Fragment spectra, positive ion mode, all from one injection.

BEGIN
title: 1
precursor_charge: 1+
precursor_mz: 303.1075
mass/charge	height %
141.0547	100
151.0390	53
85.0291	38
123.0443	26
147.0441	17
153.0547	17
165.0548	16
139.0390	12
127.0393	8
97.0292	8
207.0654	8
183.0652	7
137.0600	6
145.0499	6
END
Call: C13H19O8+; most likely C13H18O8 as [M+H]+. No structure assigned. Likely class: Organooxygen compounds. Estimated probability 0.99. Energy setting: 27.5.
Fragment ions: 85.0291 = C4H5O2+; 97.0292 = C5H5O2+; 123.0443 = C7H7O2+; 127.0393 = C6H7O3+; 137.0600 = C8H9O2+; 139.0390 = C7H7O3+; 141.0547 = C7H9O3+; 145.0499 = C6H9O4+; 147.0441 = C9H7O2+; 151.0390 = C8H7O3+; 153.0547 = C8H9O3+; 165.0548 = C9H9O3+; 183.0652 = C9H11O4+; 207.0654 = C11H11O4+ (C2H8O4 lost)

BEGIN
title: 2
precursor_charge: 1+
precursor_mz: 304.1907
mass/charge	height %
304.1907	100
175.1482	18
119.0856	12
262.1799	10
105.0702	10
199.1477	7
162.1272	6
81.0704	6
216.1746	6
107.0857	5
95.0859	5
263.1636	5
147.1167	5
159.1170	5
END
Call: Composition C18H26NO3+; not identified further. Estimated probability 0.94. Energy setting: 27.5.
Fragment ions: 81.0704 = C6H9+; 95.0859 = C7H11+; 105.0702 = C8H9+; 107.0857 = C8H11+; 119.0856 = C9H11+; 147.1167 = C11H15+; 159.1170 = C12H15+; 162.1272 = C11H16N+; 175.1482 = C13H19+; 199.1477 = C15H19+; 216.1746 = C15H22N+ (C3H4O3 lost); 262.1799 = C16H24NO2+ (C2H2O lost); 263.1636 = C16H23O3+ (C2H3N lost); 304.1907 = C18H26NO3+ (precursor)

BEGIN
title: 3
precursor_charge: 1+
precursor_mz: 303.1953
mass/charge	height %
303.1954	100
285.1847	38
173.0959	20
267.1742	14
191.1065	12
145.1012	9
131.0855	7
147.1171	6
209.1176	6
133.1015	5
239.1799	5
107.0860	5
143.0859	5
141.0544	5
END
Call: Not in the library, but it fragments like parthenolide (C=C1C(=O)OC2C1CCC(C)=CCCC1(C)OC21) offset by +54.0470 = +C4H6. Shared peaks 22, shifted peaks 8. Ion C19H27O3+, neutral C19H26O3. The scaffold is a hypothesis. Energy setting: 27.5.
Fragment ions: 107.0860 = C8H11+; 131.0855 = C10H11+; 133.1015 = C10H13+; 143.0859 = C11H11+; 145.1012 = C11H13+; 147.1171 = C11H15+; 173.0959 = C12H13O+; 191.1065 = C12H15O2+; 239.1799 = C18H23+ (CH2O2 + H2O lost); 267.1742 = C19H23O+ (2 H2O lost); 285.1847 = C19H25O2+ (H2O lost); 303.1954 = C19H27O3+ (precursor)

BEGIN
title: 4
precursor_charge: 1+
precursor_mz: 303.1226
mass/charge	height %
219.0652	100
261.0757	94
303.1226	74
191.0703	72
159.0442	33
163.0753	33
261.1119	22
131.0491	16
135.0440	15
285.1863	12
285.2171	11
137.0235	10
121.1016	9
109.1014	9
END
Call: Composition C17H19O5+; not identified further. Estimated probability 0.99. Energy setting: 27.5.
Fragment ions: 109.1014 = C8H13+; 121.1016 = C9H13+; 131.0491 = C9H7O+; 135.0440 = C8H7O2+; 137.0235 = C7H5O3+; 159.0442 = C10H7O2+; 163.0753 = C10H11O2+; 191.0703 = C11H11O3+; 219.0652 = C12H11O4+ (C5H8O lost); 261.0757 = C14H13O5+ (C3H6 lost); 261.1119 = C15H17O4+ (C2H2O lost); 303.1226 = C17H19O5+ (precursor)

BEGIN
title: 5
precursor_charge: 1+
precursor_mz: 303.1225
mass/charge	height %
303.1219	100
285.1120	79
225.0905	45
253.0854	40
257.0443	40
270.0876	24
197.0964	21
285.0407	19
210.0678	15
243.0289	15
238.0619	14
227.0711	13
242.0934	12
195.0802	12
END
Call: C17H19O5+; most likely C17H18O5 as [M+H]+. No structure assigned. Estimated probability 0.84. Energy setting: 27.5.
Fragment ions: 195.0802 = C14H11O+; 197.0964 = C14H13O+; 210.0678 = C14H10O2+•; 225.0905 = C15H13O2+ (C2H6O3 lost); 227.0711 = C14H11O3+ (C3H8O2 lost); 238.0619 = C15H10O3+•; 242.0934 = C15H14O3+•; 253.0854 = C16H13O3+ (CH6O2 lost); 285.1120 = C17H17O4+ (H2O lost); 303.1219 = C17H19O5+ (precursor)

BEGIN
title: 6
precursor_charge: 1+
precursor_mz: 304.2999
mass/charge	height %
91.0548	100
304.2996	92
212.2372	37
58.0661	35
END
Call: Benzododecinium, CCCCCCCCCCCC[N+](C)(C)Cc1ccccc1 or a close isomer (C21H38N, [M]+). Likely class: Benzene and substituted derivatives. Estimated probability 0.97. Energy setting: 27.5.
Candidates for C21H38N [M]+, with the chance of each: Benzododecinium, CCCCCCCCCCCC[N+](C)(C)Cc1ccccc1, p=0.97; not listed, p=0.03
Fragment ions: 58.0661 = C3H8N+; 91.0548 = C7H7+; 212.2372 = C14H30N+ (C7H8 lost); 304.2996 = C21H38N+ (precursor)

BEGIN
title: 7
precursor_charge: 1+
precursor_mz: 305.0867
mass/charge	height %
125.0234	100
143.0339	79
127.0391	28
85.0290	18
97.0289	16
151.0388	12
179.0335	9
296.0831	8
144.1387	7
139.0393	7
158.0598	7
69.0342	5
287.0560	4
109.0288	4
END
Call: C12H17O9+; most likely C12H16O9 as [M+H]+. No structure assigned. Estimated probability 0.94. Energy setting: 27.5.
Fragment ions: 69.0342 = C4H5O+; 85.0290 = C4H5O2+; 97.0289 = C5H5O2+; 125.0234 = C6H5O3+; 127.0391 = C6H7O3+; 139.0393 = C7H7O3+; 143.0339 = C6H7O4+; 151.0388 = C8H7O3+; 179.0335 = C9H7O4+

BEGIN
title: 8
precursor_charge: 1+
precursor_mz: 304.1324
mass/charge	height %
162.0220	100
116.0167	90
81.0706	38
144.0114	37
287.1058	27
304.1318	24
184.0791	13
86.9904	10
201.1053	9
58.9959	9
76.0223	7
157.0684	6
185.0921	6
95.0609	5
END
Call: Composition C12H22N3O4S+; not identified further. Likely class: Carboxylic acids and derivatives. Estimated probability 0.96. Energy setting: 27.5.
Fragment ions: 58.9959 = C2H3S+; 76.0223 = C2H6NS+; 81.0706 = C6H9+; 86.9904 = C3H3OS+; 95.0609 = C5H7N2+; 116.0167 = C4H6NOS+; 144.0114 = C5H6NO2S+; 157.0684 = C8H13OS+; 162.0220 = C5H8NO3S+; 184.0791 = C9H14NOS+; 185.0921 = C8H13N2O3+; 201.1053 = C9H17N2OS+; 287.1058 = C12H19N2O4S+ (NH3 lost); 304.1318 = C12H22N3O4S+ (precursor)

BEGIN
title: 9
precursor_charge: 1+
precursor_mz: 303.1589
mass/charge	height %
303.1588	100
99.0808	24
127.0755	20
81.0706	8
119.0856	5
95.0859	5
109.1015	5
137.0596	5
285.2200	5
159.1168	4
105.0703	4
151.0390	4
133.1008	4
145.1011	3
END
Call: Composition C18H23O4+; not identified further. Estimated probability 1.00. Energy setting: 27.5.
Candidates for C18H22O4 [M+H]+, with the chance of each: Nordihydroguaiaretic acid, CC(Cc1ccc(O)c(O)c1)C(C)Cc1ccc(O)c(O)c1, p=0.16; not listed, p=0.84
Fragment ions: 81.0706 = C6H9+; 95.0859 = C7H11+; 99.0808 = C6H11O+; 105.0703 = C8H9+; 109.1015 = C8H13+; 119.0856 = C9H11+; 127.0755 = C7H11O2+; 133.1008 = C10H13+; 137.0596 = C8H9O2+; 145.1011 = C11H13+; 151.0390 = C8H7O3+; 159.1168 = C12H15+; 303.1588 = C18H23O4+ (precursor)

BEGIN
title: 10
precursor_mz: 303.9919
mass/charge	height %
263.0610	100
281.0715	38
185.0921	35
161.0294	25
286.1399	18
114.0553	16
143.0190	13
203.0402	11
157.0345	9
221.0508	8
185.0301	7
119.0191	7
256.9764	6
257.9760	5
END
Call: No confident match or formula. Energy setting: 27.5.

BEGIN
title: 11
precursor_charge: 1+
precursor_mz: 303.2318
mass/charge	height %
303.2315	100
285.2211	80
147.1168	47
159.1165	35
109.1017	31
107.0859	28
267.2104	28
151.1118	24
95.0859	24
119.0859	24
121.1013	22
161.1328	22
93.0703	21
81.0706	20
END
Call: Composition C20H31O2+; not identified further. Estimated probability 1.00. Energy setting: 27.5.
Fragment ions: 81.0706 = C6H9+; 93.0703 = C7H9+; 95.0859 = C7H11+; 107.0859 = C8H11+; 109.1017 = C8H13+; 119.0859 = C9H11+; 121.1013 = C9H13+; 147.1168 = C11H15+; 151.1118 = C10H15O+; 159.1165 = C12H15+; 161.1328 = C12H17+; 267.2104 = C20H27+ (2 H2O lost); 285.2211 = C20H29O+ (H2O lost); 303.2315 = C20H31O2+ (precursor)

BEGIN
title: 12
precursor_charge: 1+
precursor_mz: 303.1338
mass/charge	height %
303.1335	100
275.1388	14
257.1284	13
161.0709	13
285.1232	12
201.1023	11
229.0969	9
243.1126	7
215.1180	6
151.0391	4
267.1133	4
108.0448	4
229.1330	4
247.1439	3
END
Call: C16H19N2O4+; most likely C16H18N2O4 as [M+H]+. No structure assigned. Estimated probability 0.83. Energy setting: 27.5.
Fragment ions: 108.0448 = C6H6NO+; 151.0391 = C8H7O3+; 161.0709 = C9H9N2O+; 201.1023 = C12H13N2O+; 215.1180 = C13H15N2O+ (C3H4O3 lost); 229.0969 = C13H13N2O2+ (C3H6O2 lost); 229.1330 = C14H17N2O+ (C2H2O3 lost); 243.1126 = C14H15N2O2+ (C2H4O2 lost); 247.1439 = C14H19N2O2+ (C2O2 lost); 257.1284 = C15H17N2O2+ (CH2O2 lost); 267.1133 = C16H15N2O2+ (2 H2O lost); 275.1388 = C15H19N2O3+ (CO lost); 285.1232 = C16H17N2O3+ (H2O lost); 303.1335 = C16H19N2O4+ (precursor)

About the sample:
Source given for the study: Taxus wallichiana var. chinensis
Mass spectrometer: Q Exactive
Title: Reference metabolome of Taxus wallichiana var. chinensis, several tissues, redundant spectra removed
